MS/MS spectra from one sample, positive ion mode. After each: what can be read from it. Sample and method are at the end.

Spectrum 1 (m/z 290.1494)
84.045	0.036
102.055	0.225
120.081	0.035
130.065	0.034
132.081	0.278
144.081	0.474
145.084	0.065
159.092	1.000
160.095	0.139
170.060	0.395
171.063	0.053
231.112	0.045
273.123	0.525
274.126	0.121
Likely formula C15H19N3O3 ([M+H]+, ion C15H20N3O3+). Class: Carboxylic acids and derivatives. Estimated probability 0.99. It comes off at 2.2 min.
Annotated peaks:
m/z 102.055 C4H8NO2+ (C11H12N2O lost)
m/z 132.081 C9H10N+ (C6H10N2O3 lost)
m/z 144.081 C10H10N+ (C5H10N2O3 lost)
m/z 159.092 C10H11N2+ (C5H9NO3 lost)
m/z 170.060 C11H8NO+ (C4H12N2O2 lost)
m/z 231.112 C13H15N2O2+ (C2H5NO lost)
m/z 273.123 C15H17N2O3+ (NH3 lost)
Possible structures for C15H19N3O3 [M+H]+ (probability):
CC(C)(NC(=O)C(N)Cc1c[nH]c2ccccc12)C(=O)O 0.21
COC(=O)C(C)NC(=O)C(N)Cc1c[nH]c2ccccc12 0.07
none of these 0.72

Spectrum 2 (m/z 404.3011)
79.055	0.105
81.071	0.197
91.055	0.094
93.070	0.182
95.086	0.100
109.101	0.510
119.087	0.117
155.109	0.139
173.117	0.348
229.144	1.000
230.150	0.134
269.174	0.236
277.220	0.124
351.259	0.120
Likely formula C21H38O6 ([M+NH4]+, ion C21H42NO6+). Estimated probability 0.95. It comes off at 4.7 min.
Annotated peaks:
m/z 79.055 C6H7+
m/z 81.071 C6H9+
m/z 91.055 C7H7+
m/z 93.070 C7H9+
m/z 95.086 C7H11+
m/z 109.101 C8H13+
m/z 173.117 C9H17O3+
m/z 229.144 C12H21O4+ (C9H21NO2 lost)

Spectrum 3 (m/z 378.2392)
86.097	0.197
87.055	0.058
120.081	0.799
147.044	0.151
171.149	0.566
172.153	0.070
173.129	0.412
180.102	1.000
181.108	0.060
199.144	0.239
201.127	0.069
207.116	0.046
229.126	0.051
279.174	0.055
Likely formula C20H31N3O4 ([M+H]+, ion C20H32N3O4+). Class: Polypeptides. Estimated probability 1.00. It comes off at 2.9 min.
Annotated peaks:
m/z 86.097 C5H12N+
m/z 87.055 C3H7N2O+
m/z 120.081 C8H10N+
m/z 147.044 C9H7O2+
m/z 171.149 C9H19N2O+
m/z 173.129 C8H17N2O2+
m/z 180.102 C10H14NO2+ (C10H18N2O2 lost)
m/z 199.144 C10H19N2O2+ (C10H13NO2 lost)
m/z 201.127 C14H17O+ (C6H15N3O3 lost)
m/z 207.116 C16H15+ (C4H17N3O4 lost)

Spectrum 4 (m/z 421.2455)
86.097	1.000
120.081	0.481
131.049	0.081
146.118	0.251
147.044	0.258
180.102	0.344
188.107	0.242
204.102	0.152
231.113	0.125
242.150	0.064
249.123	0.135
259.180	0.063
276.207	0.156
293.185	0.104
Likely formula C21H32N4O5 ([M+H]+, ion C21H33N4O5+). Class: Polypeptides. Estimated probability 0.90. It comes off at 3.0 min.
Annotated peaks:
m/z 86.097 C5H12N+
m/z 120.081 C8H10N+
m/z 131.049 C9H7O+
m/z 146.118 C7H16NO2+
m/z 147.044 C9H7O2+
m/z 180.102 C10H14NO2+
m/z 188.107 C12H14NO+
m/z 204.102 C12H14NO2+
m/z 231.113 C13H15N2O2+ (C8H18N2O3 lost)
m/z 242.150 C11H20N3O3+ (C10H13NO2 lost)
m/z 249.123 C13H17N2O3+ (C8H16N2O2 lost)
m/z 259.180 C16H23N2O+ (C5H10N2O4 lost)
m/z 276.207 C16H26N3O+ (C5H7NO4 lost)
m/z 293.185 C16H25N2O3+ (C5H8N2O2 lost)

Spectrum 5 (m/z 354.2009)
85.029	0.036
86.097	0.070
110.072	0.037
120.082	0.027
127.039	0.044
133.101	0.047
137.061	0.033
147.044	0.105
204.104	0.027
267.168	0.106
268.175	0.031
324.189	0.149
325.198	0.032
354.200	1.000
Likely formula C15H29N3O5 ([M+Na]+, ion C15H29N3NaO5+). This ion alone may not settle the call. Estimated probability 0.92. It comes off at 2.4 min.
Annotated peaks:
m/z 85.029 C4H5O2+
m/z 86.097 C5H12N+
m/z 127.039 C6H7O3+
m/z 133.101 C10H13+
m/z 147.044 C9H7O2+
m/z 267.168 C12H24N2NaO3+ (C3H5NO2 lost)
m/z 324.189 C14H27N3NaO4+ (CH2O lost)
m/z 354.200 C15H29N3NaO5+ precursor

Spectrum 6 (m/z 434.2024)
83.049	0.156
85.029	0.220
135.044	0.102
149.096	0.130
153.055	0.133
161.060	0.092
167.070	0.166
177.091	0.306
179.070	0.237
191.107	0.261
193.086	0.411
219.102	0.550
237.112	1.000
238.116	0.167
Likely formula C19H28O10 ([M+NH4]+, ion C19H32NO10+). Estimated probability 0.94. It comes off at 2.0 min.
Annotated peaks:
m/z 83.049 C5H7O+
m/z 85.029 C4H5O2+
m/z 135.044 C8H7O2+
m/z 149.096 C10H13O+
m/z 153.055 C8H9O3+
m/z 161.060 C10H9O2+
m/z 167.070 C9H11O3+
m/z 177.091 C11H13O2+
m/z 179.070 C10H11O3+
m/z 191.107 C12H15O2+
m/z 193.086 C11H13O3+
m/z 219.102 C13H15O3+
m/z 237.112 C13H17O4+ (C6H15NO6 lost)

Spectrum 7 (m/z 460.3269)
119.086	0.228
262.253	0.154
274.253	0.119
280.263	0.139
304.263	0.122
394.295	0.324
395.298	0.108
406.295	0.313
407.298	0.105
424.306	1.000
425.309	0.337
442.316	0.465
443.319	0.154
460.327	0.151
Composition C24H46NO7+; not identified further. Estimated probability 0.96. It comes off at 4.7 min.
Annotated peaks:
m/z 119.086 C9H11+
m/z 262.253 C18H32N+ (C6H14O7 lost)
m/z 280.263 C18H34NO+ (C6H12O6 lost)
m/z 394.295 C23H40NO4+ (CH6O3 lost)
m/z 406.295 C24H40NO4+ (3 H2O lost)
m/z 424.306 C24H42NO5+ (2 H2O lost)
m/z 442.316 C24H44NO6+ (H2O lost)
m/z 460.327 C24H46NO7+ precursor

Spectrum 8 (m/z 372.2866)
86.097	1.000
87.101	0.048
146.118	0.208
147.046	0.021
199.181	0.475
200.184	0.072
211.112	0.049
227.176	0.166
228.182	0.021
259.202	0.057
Likely formula C19H37N3O4 ([M+H]+, ion C19H38N3O4+). Estimated probability 0.99. It comes off at 3.2 min.
Annotated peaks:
m/z 86.097 C5H12N+
m/z 146.118 C7H16NO2+
m/z 199.181 C11H23N2O+ (C8H15NO3 lost)
m/z 227.176 C12H23N2O2+ (C7H15NO2 lost)
m/z 259.202 C13H27N2O3+ (C6H11NO lost)

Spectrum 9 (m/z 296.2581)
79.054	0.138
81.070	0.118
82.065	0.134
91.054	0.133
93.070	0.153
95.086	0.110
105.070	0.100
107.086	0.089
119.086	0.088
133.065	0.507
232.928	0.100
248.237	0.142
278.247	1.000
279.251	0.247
Composition C18H34NO2+; not identified further. Estimated probability 1.00. It comes off at 4.6 min.
Annotated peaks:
m/z 79.054 C6H7+
m/z 81.070 C6H9+
m/z 82.065 C5H8N+
m/z 91.054 C7H7+
m/z 93.070 C7H9+
m/z 95.086 C7H11+
m/z 105.070 C8H9+ (C10H25NO2 lost)
m/z 107.086 C8H11+ (C10H23NO2 lost)
m/z 119.086 C9H11+ (C9H23NO2 lost)
m/z 133.065 C9H9O+ (C9H25NO lost)
m/z 248.237 C17H30N+ (CH4O2 lost)
m/z 278.247 C18H32NO+ (H2O lost)

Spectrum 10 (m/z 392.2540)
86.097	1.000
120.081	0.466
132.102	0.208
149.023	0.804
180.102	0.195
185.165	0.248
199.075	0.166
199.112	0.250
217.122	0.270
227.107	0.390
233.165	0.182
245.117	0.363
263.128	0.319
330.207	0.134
Likely formula C21H33N3O4 ([M+H]+, ion C21H34N3O4+). Class: Polypeptides. Estimated probability 0.96. It comes off at 3.1 min.
Annotated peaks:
m/z 86.097 C5H12N+
m/z 120.081 C8H10N+
m/z 132.102 C6H14NO2+
m/z 149.023 C8H5O3+
m/z 180.102 C10H14NO2+
m/z 185.165 C10H21N2O+
m/z 199.075 C13H11O2+ (C8H23N3O2 lost)
m/z 199.112 C14H15O+ (C7H19N3O3 lost)
m/z 217.122 C14H17O2+ (C7H17N3O2 lost)
m/z 233.165 C14H21N2O+ (C7H13NO3 lost)
m/z 245.117 C15H17O3+ (C6H17N3O lost)
m/z 263.128 C15H19O4+ (C6H15N3 lost)
m/z 330.207 C20H28NO3+ (CH6N2O lost)
Possible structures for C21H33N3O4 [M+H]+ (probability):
COC(=O)C(Cc1ccccc1)NC(=O)C(NC(=O)C(N)CC(C)C)C(C)C (in silico) 0.11
none of these 0.89

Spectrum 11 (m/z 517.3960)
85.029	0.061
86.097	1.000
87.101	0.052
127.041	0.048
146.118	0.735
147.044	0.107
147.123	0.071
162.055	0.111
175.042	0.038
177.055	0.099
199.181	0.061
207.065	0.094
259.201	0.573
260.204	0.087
Composition C26H53N4O6+; not identified further. Class: Carboxylic acids and derivatives. Estimated probability 0.98. It comes off at 2.6 min.
Annotated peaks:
m/z 85.029 C4H5O2+
m/z 86.097 C5H12N+
m/z 146.118 C7H16NO2+
m/z 147.044 C9H7O2+
m/z 162.055 C9H8NO2+
m/z 177.055 C10H9O3+
m/z 199.181 C11H23N2O+
m/z 259.201 C13H27N2O3+

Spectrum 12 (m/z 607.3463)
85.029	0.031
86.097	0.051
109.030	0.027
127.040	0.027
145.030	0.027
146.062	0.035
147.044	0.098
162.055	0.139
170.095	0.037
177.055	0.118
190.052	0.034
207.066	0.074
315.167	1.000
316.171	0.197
Likely formula C16H24N2O3 ([2M+Na]+, ion C32H48N4NaO6+). This ion alone may not settle the call. Estimated probability 0.93. It comes off at 2.8 min.
Annotated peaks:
m/z 86.097 C5H12N+
m/z 147.044 C9H7O2+
m/z 162.055 C9H8NO2+
m/z 177.055 C10H9O3+

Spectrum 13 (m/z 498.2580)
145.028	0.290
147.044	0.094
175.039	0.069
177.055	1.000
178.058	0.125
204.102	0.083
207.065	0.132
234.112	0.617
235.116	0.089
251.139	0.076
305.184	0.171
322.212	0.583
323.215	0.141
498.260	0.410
Likely formula C27H35N3O6 ([M+H]+, ion C27H36N3O6+). Estimated probability 0.97. It comes off at 2.5 min.
Annotated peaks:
m/z 145.028 C9H5O2+
m/z 147.044 C9H7O2+
m/z 175.039 C10H7O3+
m/z 177.055 C10H9O3+
m/z 204.102 C12H14NO2+
m/z 207.065 C11H11O4+
m/z 234.112 C13H16NO3+
m/z 251.139 C13H19N2O3+
m/z 305.184 C17H25N2O3+ (C10H11NO3 lost)
m/z 322.212 C17H28N3O3+ (C10H8O3 lost)
m/z 498.260 C27H36N3O6+ precursor
Possible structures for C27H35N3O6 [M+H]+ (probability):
Di-feruloyl-spermidine, COc1cc(C=CC(=O)NCCCCNCCCNC(=O)C=Cc2ccc(O)c(OC)c2)ccc1O 0.12
COc1cc(C=CC(=O)NCCCN(CCCCN)C(=O)C=Cc2ccc(O)c(OC)c2)ccc1O 0.08
none of these 0.80

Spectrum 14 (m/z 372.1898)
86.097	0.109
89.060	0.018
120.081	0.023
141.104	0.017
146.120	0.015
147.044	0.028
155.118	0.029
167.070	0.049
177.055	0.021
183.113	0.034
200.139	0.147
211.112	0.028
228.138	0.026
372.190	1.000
Likely formula C18H27N3O4 ([M+Na]+, ion C18H27N3NaO4+). This ion alone may not settle the call. Estimated probability 0.93. It comes off at 2.6 min.
Annotated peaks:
m/z 86.097 C5H12N+
m/z 120.081 C8H10N+
m/z 147.044 C9H7O2+
m/z 155.118 C8H15N2O+
m/z 167.070 C9H11O3+
m/z 177.055 C10H9O3+ (C8H18N3NaO lost)
m/z 183.113 C9H15N2O2+ (C9H12NNaO2 lost)
m/z 200.139 C9H18N3O2+ (C9H9NaO2 lost)
m/z 211.112 C15H15O+ (C3H12N3NaO3 lost)
m/z 228.138 C15H18NO+ (C3H9N2NaO3 lost)
m/z 372.190 C18H27N3NaO4+ precursor

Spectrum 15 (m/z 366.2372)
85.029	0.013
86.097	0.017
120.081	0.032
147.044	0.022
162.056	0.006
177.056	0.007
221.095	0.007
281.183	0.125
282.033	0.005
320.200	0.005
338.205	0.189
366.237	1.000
Likely formula C17H33N3O4 ([M+Na]+, ion C17H33N3NaO4+). This ion alone may not settle the call. Estimated probability 0.93. It comes off at 2.7 min.
Annotated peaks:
m/z 85.029 C4H5O2+
m/z 86.097 C5H12N+
m/z 120.081 C8H10N+
m/z 147.044 C9H7O2+
m/z 281.183 C13H26N2NaO3+ (C4H7NO lost)
m/z 338.205 C15H29N3NaO4+ (C2H4 lost)
m/z 366.237 C17H33N3NaO4+ precursor

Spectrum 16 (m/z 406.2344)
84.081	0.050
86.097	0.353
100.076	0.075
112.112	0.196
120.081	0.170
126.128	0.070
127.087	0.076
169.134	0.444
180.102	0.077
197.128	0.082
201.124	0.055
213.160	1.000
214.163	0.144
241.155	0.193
Likely formula C21H31N3O5 ([M+H]+, ion C21H32N3O5+). Estimated probability 0.93. It comes off at 2.9 min.
Annotated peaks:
m/z 84.081 C5H10N+
m/z 86.097 C5H12N+
m/z 100.076 C5H10NO+
m/z 112.112 C7H14N+
m/z 120.081 C8H10N+
m/z 126.128 C8H16N+
m/z 127.087 C6H11N2O+
m/z 169.134 C9H17N2O+
m/z 180.102 C10H14NO2+
m/z 197.128 C10H17N2O2+
m/z 201.124 C9H17N2O3+
m/z 213.160 C11H21N2O2+ (C10H11NO3 lost)
m/z 241.155 C12H21N2O3+ (C9H11NO2 lost)

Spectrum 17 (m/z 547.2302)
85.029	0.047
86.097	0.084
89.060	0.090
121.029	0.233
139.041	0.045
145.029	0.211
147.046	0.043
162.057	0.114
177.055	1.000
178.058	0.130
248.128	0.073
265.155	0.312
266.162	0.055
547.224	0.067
Likely formula C27H34N2O10 ([M+H]+, ion C27H35N2O10+). Estimated probability 0.96. It comes off at 2.3 min.
Annotated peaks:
m/z 85.029 C4H5O2+
m/z 86.097 C5H12N+
m/z 89.060 C4H9O2+
m/z 121.029 C7H5O2+
m/z 145.029 C9H5O2+
m/z 177.055 C10H9O3+
m/z 248.128 C14H18NO3+
m/z 265.155 C14H21N2O3+
m/z 547.224 C27H35N2O10+ precursor
Possible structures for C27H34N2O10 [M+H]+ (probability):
COc1cc(C=CC(=O)NCCCCN)ccc1OC1OC(COC(=O)c2ccc(O)cc2)C(O)C(O)C1O (in silico) 0.20
none of these 0.80

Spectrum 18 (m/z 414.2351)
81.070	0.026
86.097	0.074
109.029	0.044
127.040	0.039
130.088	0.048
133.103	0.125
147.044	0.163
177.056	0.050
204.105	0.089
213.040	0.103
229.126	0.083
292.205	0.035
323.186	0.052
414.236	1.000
Likely formula C21H33N3O4 ([M+Na]+, ion C21H33N3NaO4+). Class: Polypeptides. This ion alone may not settle the call. Estimated probability 0.92. It comes off at 3.3 min.
Annotated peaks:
m/z 81.070 C6H9+
m/z 86.097 C5H12N+
m/z 109.029 C6H5O2+
m/z 127.040 C6H7O3+
m/z 147.044 C9H7O2+
m/z 177.056 C13H7N+•
m/z 213.040 C10H8NNaO3+•
m/z 292.205 C19H27NNa+ (C2H6N2O4 lost)
m/z 414.236 C21H33N3NaO4+ precursor

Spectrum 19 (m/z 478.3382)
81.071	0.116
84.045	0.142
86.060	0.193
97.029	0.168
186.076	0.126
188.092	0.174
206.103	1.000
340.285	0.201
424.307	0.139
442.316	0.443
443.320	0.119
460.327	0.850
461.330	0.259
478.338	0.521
Likely formula C24H47NO8 ([M+H]+, ion C24H48NO8+). Estimated probability 0.95. It comes off at 4.5 min.
Annotated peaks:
m/z 81.071 C6H9+
m/z 84.045 C4H6NO+
m/z 86.060 C4H8NO+
m/z 97.029 C5H5O2+
m/z 186.076 C8H12NO4+
m/z 188.092 C8H14NO4+
m/z 206.103 C8H16NO5+
m/z 340.285 C20H38NO3+ (C4H10O5 lost)
m/z 424.307 C24H42NO5+ (3 H2O lost)
m/z 442.316 C24H44NO6+ (2 H2O lost)
m/z 460.327 C24H46NO7+ (H2O lost)
m/z 478.338 C24H48NO8+ precursor

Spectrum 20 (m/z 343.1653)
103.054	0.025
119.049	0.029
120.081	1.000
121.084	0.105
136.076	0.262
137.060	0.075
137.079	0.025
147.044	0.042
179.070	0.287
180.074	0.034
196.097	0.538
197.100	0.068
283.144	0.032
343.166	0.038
Likely formula C19H22N2O4 ([M+H]+, ion C19H23N2O4+). Class: Carboxylic acids and derivatives. Estimated probability 0.97. It comes off at 2.5 min.
Annotated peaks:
m/z 120.081 C8H10N+
m/z 136.076 C8H10NO+
m/z 137.060 C8H9O2+
m/z 147.044 C9H7O2+ (C10H16N2O2 lost)
m/z 179.070 C10H11O3+ (C9H12N2O lost)
m/z 196.097 C10H14NO3+ (C9H9NO lost)
m/z 343.166 C19H23N2O4+ precursor
Possible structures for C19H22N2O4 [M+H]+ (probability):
COC(=O)C(Cc1ccc(O)cc1)NC(=O)C(N)Cc1ccccc1 (in silico) 0.19
none of these 0.81

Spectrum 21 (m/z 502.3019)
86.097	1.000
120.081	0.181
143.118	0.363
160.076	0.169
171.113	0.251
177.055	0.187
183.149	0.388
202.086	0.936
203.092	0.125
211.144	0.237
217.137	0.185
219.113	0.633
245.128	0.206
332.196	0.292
Likely formula C26H39N5O5 ([M+H]+, ion C26H40N5O5+). Class: Polypeptides. Estimated probability 0.96. It comes off at 3.5 min.
Annotated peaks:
m/z 86.097 C5H12N+
m/z 120.081 C8H10N+
m/z 143.118 C7H15N2O+
m/z 160.076 C10H10NO+
m/z 171.113 C8H15N2O2+
m/z 177.055 C10H9O3+
m/z 183.149 C10H19N2O+
m/z 202.086 C12H12NO2+
m/z 211.144 C11H19N2O2+
m/z 219.113 C12H15N2O2+
m/z 245.128 C14H17N2O2+
m/z 332.196 C18H26N3O3+ (C8H14N2O2 lost)

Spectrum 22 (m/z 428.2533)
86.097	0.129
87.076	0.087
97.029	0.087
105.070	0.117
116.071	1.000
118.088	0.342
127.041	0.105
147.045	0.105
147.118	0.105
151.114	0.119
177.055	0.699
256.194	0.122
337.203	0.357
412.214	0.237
Likely formula C22H35N3O4 ([M+Na]+, ion C22H35N3NaO4+). Class: Polypeptides. This ion alone may not settle the call. Estimated probability 0.91. It comes off at 3.5 min.
Annotated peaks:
m/z 86.097 C5H12N+
m/z 97.029 C5H5O2+
m/z 105.070 C8H9+
m/z 116.071 C5H10NO2+
m/z 127.041 C9H5N+•
m/z 177.055 C10H9O3+
m/z 256.194 C17H24N2+•

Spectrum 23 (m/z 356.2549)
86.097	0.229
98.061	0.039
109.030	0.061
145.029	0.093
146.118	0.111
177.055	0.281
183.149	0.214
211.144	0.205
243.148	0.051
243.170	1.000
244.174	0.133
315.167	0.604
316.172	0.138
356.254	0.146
Likely formula C18H33N3O4 ([M+H]+, ion C18H34N3O4+). Estimated probability 0.96. It comes off at 2.8 min.
Annotated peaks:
m/z 86.097 C5H12N+
m/z 145.029 C9H5O2+
m/z 146.118 C7H16NO2+
m/z 177.055 C10H9O3+ (C8H25N3O lost)
m/z 183.149 C10H19N2O+ (C8H15NO3 lost)
m/z 211.144 C11H19N2O2+ (C7H15NO2 lost)
m/z 243.148 C15H19N2O+ (C3H15NO3 lost)
m/z 243.170 C12H23N2O3+ (C6H11NO lost)
m/z 356.254 C18H34N3O4+ precursor

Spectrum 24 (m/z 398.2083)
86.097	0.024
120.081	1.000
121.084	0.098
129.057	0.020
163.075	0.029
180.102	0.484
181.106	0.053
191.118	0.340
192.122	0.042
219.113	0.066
Likely formula C22H27N3O4 ([M+H]+, ion C22H28N3O4+). Class: Polypeptides. Estimated probability 1.00. It comes off at 3.1 min.
Annotated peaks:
m/z 120.081 C8H10N+
m/z 180.102 C10H14NO2+
m/z 191.118 C11H15N2O+
m/z 219.113 C12H15N2O2+ (C10H13NO2 lost)
Possible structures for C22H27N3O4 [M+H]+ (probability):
COC(=O)C(Cc1ccccc1)NC(=O)C(Cc1ccccc1)NC(=O)C(C)N (in silico) 0.16
COC(=O)C(Cc1ccccc1)NC(=O)C(C)NC(=O)C(N)Cc1ccccc1 (in silico) 0.05
none of these 0.79

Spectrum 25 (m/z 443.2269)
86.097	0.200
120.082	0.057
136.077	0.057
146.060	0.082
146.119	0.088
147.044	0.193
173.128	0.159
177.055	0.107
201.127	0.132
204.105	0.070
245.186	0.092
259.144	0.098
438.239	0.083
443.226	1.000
Likely formula C21H32N4O5 ([M+Na]+, ion C21H32N4NaO5+). Class: Polypeptides. This ion alone may not settle the call. Estimated probability 0.91. It comes off at 3.0 min.
Annotated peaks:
m/z 86.097 C5H12N+
m/z 146.060 C9H8NO+
m/z 147.044 C9H7O2+
m/z 173.128 C8H17N2O2+
m/z 177.055 C10H9O3+
m/z 201.127 C14H17O+
m/z 245.186 C12H25N2O3+ (C9H7N2NaO2 lost)
m/z 259.144 C15H19N2O2+ (C6H13N2NaO3 lost)
m/z 443.226 C21H32N4NaO5+ precursor

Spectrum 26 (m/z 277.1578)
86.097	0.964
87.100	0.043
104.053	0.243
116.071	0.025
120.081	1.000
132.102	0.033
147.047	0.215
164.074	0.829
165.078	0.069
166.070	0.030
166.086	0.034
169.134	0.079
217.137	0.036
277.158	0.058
Likely formula C12H24N2O3S ([M+H]+, ion C12H25N2O3S+). Class: Carboxylic acids and derivatives. Estimated probability 0.97. It comes off at 2.3 min.
Annotated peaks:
m/z 86.097 C5H12N+ (C7H13NO3S lost)
m/z 104.053 C4H10NS+ (C8H15NO3 lost)
m/z 120.081 C8H10N+ (C4H15NO3S lost)
m/z 147.047 C6H11O2S+ (C6H14N2O lost)
m/z 164.074 C6H14NO2S+ (C6H11NO lost)
m/z 169.134 C9H17N2O+ (C3H8O2S lost)
m/z 277.158 C12H25N2O3S+ precursor
Possible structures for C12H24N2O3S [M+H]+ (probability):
COC(=O)C(CCSC)NC(=O)C(N)CC(C)C (in silico) 0.12
none of these 0.88

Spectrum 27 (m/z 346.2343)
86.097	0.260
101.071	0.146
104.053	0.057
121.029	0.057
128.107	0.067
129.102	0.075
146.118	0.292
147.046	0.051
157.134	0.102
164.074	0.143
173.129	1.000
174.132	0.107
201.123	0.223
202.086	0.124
Likely formula C16H31N3O5 ([M+H]+, ion C16H32N3O5+). Estimated probability 0.90. It comes off at 2.4 min.
Annotated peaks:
m/z 86.097 C5H12N+
m/z 101.071 C4H9N2O+
m/z 121.029 C7H5O2+
m/z 128.107 C7H14NO+
m/z 129.102 C6H13N2O+
m/z 146.118 C7H16NO2+
m/z 157.134 C8H17N2O+ (C8H15NO4 lost)
m/z 173.129 C8H17N2O2+ (C8H15NO3 lost)
m/z 201.123 C9H17N2O3+ (C7H15NO2 lost)

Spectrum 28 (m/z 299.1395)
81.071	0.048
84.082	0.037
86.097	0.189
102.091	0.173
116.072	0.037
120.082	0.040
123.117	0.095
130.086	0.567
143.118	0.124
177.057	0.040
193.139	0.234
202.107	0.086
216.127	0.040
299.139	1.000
Likely formula C12H24N2O3S ([M+Na]+, ion C12H24N2NaO3S+). Class: Carboxylic acids and derivatives. This ion alone may not settle the call. Estimated probability 0.93. It comes off at 2.3 min.
Annotated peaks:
m/z 81.071 C6H9+
m/z 84.082 C5H10N+
m/z 86.097 C5H12N+
m/z 102.091 C5H12NO+ (C7H12NNaO2S lost)
m/z 123.117 C9H15+ (C3H9N2NaO3S lost)
m/z 130.086 C6H12NO2+ (C6H12NNaOS lost)
m/z 143.118 C7H15N2O+ (C5H9NaO2S lost)
m/z 177.057 C7H13O3S+ (C5H11N2Na lost)
m/z 299.139 C12H24N2NaO3S+ precursor

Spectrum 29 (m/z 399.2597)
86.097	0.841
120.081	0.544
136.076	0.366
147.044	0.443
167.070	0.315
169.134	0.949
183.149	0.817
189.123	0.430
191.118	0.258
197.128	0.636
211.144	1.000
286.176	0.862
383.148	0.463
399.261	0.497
Likely formula C19H34N4O5 ([M+H]+, ion C19H35N4O5+). Class: Polypeptides. Estimated probability 0.99. It comes off at 2.1 min.
Annotated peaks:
m/z 86.097 C5H12N+
m/z 120.081 C8H10N+
m/z 136.076 C8H10NO+
m/z 147.044 C9H7O2+
m/z 167.070 C9H11O3+
m/z 169.134 C9H17N2O+
m/z 183.149 C10H19N2O+
m/z 189.123 C8H17N2O3+
m/z 191.118 C11H15N2O+
m/z 197.128 C10H17N2O2+
m/z 211.144 C11H19N2O2+ (C8H16N2O3 lost)
m/z 286.176 C13H24N3O4+ (C6H11NO lost)
m/z 399.261 C19H35N4O5+ precursor
Possible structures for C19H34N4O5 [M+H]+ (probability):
CCC(C)C(N)C(=O)N1CCCC1C(=O)NC(C(=O)NC(C)C(=O)O)C(C)C (in silico) 0.07
CC(C)CC(N)C(=O)N1CCCC1C(=O)NC(C(=O)NC(C)C(=O)O)C(C)C (in silico) 0.06
none of these 0.87

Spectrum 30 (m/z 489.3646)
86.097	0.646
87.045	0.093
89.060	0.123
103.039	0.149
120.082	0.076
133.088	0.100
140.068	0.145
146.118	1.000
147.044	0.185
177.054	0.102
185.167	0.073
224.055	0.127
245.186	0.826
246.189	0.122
Composition C24H49N4O6+; not identified further. Class: Carboxylic acids and derivatives. Estimated probability 0.99. It comes off at 2.3 min.
Annotated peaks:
m/z 86.097 C5H12N+
m/z 87.045 C4H7O2+
m/z 103.039 C4H7O3+
m/z 146.118 C7H16NO2+
m/z 147.044 C9H7O2+
m/z 177.054 C10H9O3+
m/z 224.055 C10H10NO5+
m/z 245.186 C12H25N2O3+

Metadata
Sample origin: Zea mays
Acquired on: Q-Exactive
Study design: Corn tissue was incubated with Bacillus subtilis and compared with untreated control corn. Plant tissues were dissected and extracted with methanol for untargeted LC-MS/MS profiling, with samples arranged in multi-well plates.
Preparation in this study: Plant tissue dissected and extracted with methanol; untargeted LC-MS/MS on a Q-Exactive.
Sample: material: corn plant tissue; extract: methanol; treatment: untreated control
Title: Corn-Bacillus Interaction V
Tags: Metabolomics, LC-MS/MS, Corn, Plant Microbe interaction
